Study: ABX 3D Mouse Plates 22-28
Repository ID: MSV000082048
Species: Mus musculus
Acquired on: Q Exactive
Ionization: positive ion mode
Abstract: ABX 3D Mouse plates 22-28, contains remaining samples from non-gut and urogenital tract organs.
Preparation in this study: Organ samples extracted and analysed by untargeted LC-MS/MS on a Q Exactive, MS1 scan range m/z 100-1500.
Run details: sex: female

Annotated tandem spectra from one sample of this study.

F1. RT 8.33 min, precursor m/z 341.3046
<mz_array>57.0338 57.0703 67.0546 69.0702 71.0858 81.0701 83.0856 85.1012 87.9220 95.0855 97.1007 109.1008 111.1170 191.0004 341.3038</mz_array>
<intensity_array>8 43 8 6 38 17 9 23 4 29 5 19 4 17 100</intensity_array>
<ann>"C3H5O+" "C4H9+" "C5H7+" "C5H9+" "C5H11+" "C6H9+" "C6H11+" "C6H13+" "" "C7H11+" "C7H13+" "C8H13+" "C8H15+" "" "C21H41O3+ precursor"</ann>
ID: Ion formula C21H41O3+; adduct and structure open. Likely class: Glycerolipids.

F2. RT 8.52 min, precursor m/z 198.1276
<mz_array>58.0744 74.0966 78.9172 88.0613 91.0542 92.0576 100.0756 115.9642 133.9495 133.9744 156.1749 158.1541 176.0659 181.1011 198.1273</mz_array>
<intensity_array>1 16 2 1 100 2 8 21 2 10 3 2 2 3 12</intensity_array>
<ann>"" "" "" "" "C7H7+" "" "" "" "" "" "" "" "" "" "C14H16N+ precursor"</ann>
ID: Ion formula C14H16N+; adduct and structure open. Likely class: Benzene and substituted derivatives.

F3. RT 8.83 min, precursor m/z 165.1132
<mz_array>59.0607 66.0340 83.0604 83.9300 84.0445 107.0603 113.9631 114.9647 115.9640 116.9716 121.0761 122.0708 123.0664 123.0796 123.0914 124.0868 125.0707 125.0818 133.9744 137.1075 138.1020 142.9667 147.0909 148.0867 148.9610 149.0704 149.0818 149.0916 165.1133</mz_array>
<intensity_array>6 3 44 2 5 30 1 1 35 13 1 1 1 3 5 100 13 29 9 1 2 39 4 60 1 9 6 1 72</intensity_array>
<ann>"C2H7N2+" "" "C4H7N2+ loss of C4H6N2" "" "" "C6H7N2+ loss of C2H6N2" "" "" "" "" "" "" "" "" "C7H11N2+ loss of CH2N2" "C6H10N3+ loss of C2H3N" "" "C5H9N4+ loss of C3H4" "" "" "" "" "" "C8H10N3+ loss of NH3" "" "" "C7H9N4+ loss of CH4" "" "C8H13N4+ precursor"</ann>
ID: Ion formula C8H13N4+; adduct and structure open.

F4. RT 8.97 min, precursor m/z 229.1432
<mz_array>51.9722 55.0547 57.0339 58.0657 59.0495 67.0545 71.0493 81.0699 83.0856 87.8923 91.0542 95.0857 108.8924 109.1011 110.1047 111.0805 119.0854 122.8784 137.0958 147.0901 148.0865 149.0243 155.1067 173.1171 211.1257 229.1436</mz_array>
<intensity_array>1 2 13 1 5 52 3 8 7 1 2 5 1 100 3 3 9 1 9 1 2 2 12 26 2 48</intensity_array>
<ann>"" "" "C3H5O+" "" "C3H7O+" "C5H7+" "" "C6H9+" "C6H11+" "" "" "C7H11+" "" "C8H13+" "" "" "C9H11+" "" "C9H13O+ loss of C3H8O3" "" "" "" "C9H15O2+ loss of C3H6O2" "C9H17O3+ loss of C3H4O" "" "C12H21O4+ precursor"</ann>
ID: C12H21O4+; most likely C12H20O4 as [M+H]+. No structure assigned.

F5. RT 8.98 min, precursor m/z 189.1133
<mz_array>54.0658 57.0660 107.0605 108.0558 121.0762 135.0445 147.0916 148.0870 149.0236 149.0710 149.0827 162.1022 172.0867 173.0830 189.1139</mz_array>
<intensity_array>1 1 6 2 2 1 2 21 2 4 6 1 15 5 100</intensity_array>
<ann>"" "" "C6H7N2+ loss of C4H6N2" "C5H6N3+ loss of C5H7N" "C7H9N2+ loss of C3H4N2" "" "C9H11N2+ loss of CH2N2" "C8H10N3+ loss of C2H3N" "" "" "C7H9N4+ loss of C3H4" "C9H12N3+ loss of HCN" "C10H10N3+ loss of NH3" "" "C10H13N4+ precursor"</ann>
ID: Ion formula C10H13N4+; adduct and structure open.

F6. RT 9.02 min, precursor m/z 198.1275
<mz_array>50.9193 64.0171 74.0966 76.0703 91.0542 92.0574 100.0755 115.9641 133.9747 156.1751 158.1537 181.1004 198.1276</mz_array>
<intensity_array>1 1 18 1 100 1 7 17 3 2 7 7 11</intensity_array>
<ann>"" "" "" "" "C7H7+" "" "" "" "" "" "" "C14H13+ loss of NH3" "C14H16N+ precursor"</ann>
ID: Ion formula C14H16N+; adduct and structure open. Likely class: Benzene and substituted derivatives.

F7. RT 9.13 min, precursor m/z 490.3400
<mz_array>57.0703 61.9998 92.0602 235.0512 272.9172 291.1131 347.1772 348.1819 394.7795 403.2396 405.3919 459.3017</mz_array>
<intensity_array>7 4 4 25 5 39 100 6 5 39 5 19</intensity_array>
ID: Not annotated.

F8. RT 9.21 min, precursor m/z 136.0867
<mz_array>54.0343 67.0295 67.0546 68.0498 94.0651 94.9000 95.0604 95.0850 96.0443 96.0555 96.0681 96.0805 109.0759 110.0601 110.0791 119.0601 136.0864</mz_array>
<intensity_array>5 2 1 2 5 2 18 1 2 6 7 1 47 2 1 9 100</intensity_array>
<ann>"C3H4N+ loss of C4H6N2" "" "" "C4H6N+ loss of C3H4N2" "C6H8N+ loss of CH2N2" "" "C5H7N2+ loss of C2H3N" "" "" "C4H6N3+ loss of C3H4" "" "" "C6H9N2+ loss of HCN" "" "" "C7H7N2+ loss of NH3" "C7H10N3+ precursor"</ann>
ID: Ion formula C7H10N3+; adduct and structure open.

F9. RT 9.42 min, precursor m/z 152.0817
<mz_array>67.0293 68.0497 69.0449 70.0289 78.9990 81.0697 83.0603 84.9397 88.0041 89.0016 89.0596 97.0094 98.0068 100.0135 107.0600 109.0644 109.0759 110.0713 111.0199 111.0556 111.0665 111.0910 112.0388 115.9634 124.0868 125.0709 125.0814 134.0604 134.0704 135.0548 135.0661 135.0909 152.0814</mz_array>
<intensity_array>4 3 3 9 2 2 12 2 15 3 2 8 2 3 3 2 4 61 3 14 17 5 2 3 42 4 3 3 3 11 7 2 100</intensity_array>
<ann>"C3H3N2+ loss of C4H7NO" "C4H6N+ loss of C3H4N2O" "C3H5N2+ loss of C4H5NO" "C3H4NO+ loss of C4H6N2" "" "" "C4H7N2+ loss of C3H3NO" "" "" "" "" "" "" "" "C6H7N2+ loss of CH3NO" "" "C6H9N2+ loss of HNCO" "C5H8N3+ loss of C2H2O" "" "C5H7N2O+ loss of C2H3N" "" "" "" "" "C6H10N3+ loss of CO" "C6H9N2O+ loss of HCN" "" "" "C7H8N3+ loss of H2O" "C7H7N2O+ loss of NH3" "" "" "C7H10N3O+ precursor"</ann>
ID: Ion formula C7H10N3O+; adduct and structure open.

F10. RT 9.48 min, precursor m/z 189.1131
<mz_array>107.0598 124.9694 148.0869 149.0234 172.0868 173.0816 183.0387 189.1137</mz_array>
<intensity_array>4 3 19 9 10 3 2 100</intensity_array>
<ann>"C6H7N2+ loss of C4H6N2" "" "C8H10N3+ loss of C2H3N" "" "C10H10N3+ loss of NH3" "C9H9N4+ loss of CH4" "" "C10H13N4+ precursor"</ann>
ID: Ion formula C10H13N4+; adduct and structure open.

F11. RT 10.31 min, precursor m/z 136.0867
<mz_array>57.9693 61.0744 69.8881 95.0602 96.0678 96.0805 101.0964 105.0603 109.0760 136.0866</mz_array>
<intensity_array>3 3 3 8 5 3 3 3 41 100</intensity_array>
<ann>"" "" "" "C5H7N2+ loss of C2H3N" "" "C6H10N+ loss of CN2" "" "" "C6H9N2+ loss of HCN" "C7H10N3+ precursor"</ann>
ID: C7H10N3+; most likely C7H9N3 as [M+H]+. No structure assigned.

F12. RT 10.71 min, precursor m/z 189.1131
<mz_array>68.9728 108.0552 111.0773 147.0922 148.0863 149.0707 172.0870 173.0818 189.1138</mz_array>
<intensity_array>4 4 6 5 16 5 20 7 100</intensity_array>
<ann>"" "C5H6N3+ loss of C5H7N" "" "C9H11N2+ loss of CH2N2" "C8H10N3+ loss of C2H3N" "" "C10H10N3+ loss of NH3" "C9H9N4+ loss of CH4" "C10H13N4+ precursor"</ann>
ID: Ion formula C10H13N4+; adduct and structure open.

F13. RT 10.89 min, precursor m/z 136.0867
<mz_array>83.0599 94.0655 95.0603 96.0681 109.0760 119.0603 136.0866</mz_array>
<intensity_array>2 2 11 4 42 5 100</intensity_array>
<ann>"C4H7N2+ loss of C3H3N" "C6H8N+ loss of CH2N2" "C5H7N2+ loss of C2H3N" "" "C6H9N2+ loss of HCN" "C7H7N2+ loss of NH3" "C7H10N3+ precursor"</ann>
ID: Ion formula C7H10N3+; adduct and structure open.

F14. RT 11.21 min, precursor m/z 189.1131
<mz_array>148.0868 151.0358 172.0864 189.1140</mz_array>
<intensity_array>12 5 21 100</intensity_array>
<ann>"C8H10N3+ loss of C2H3N" "" "C10H10N3+ loss of NH3" "C10H13N4+ precursor"</ann>
ID: Ion formula C10H13N4+; adduct and structure open.

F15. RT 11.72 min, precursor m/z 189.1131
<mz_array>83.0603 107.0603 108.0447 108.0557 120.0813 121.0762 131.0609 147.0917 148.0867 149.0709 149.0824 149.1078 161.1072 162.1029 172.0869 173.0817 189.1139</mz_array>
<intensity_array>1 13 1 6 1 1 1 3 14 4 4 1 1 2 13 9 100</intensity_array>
<ann>"C4H7N2+" "C6H7N2+ loss of C4H6N2" "" "C5H6N3+ loss of C5H7N" "" "C7H9N2+ loss of C3H4N2" "C8H7N2+ loss of C2H6N2" "C9H11N2+ loss of CH2N2" "C8H10N3+ loss of C2H3N" "" "C7H9N4+ loss of C3H4" "C9H13N2+ loss of CN2" "" "C9H12N3+ loss of HCN" "C10H10N3+ loss of NH3" "C9H9N4+ loss of CH4" "C10H13N4+ precursor"</ann>
ID: Ion formula C10H13N4+; adduct and structure open. Possibly formed in the source.

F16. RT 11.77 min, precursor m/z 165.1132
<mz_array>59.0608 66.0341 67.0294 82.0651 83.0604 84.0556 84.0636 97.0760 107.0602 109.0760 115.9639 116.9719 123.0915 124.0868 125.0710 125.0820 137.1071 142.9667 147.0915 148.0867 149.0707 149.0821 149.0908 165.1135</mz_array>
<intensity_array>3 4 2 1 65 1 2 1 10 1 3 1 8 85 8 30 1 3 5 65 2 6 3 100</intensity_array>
<ann>"" "C4H4N+ loss of C4H9N3" "" "" "C4H7N2+ loss of C4H6N2" "" "" "" "C6H7N2+ loss of C2H6N2" "" "" "" "C7H11N2+ loss of CH2N2" "C6H10N3+ loss of C2H3N" "" "C5H9N4+ loss of C3H4" "" "" "" "C8H10N3+ loss of NH3" "" "C7H9N4+ loss of CH4" "" "C8H13N4+ precursor"</ann>
ID: Ion formula C8H13N4+; adduct and structure open.
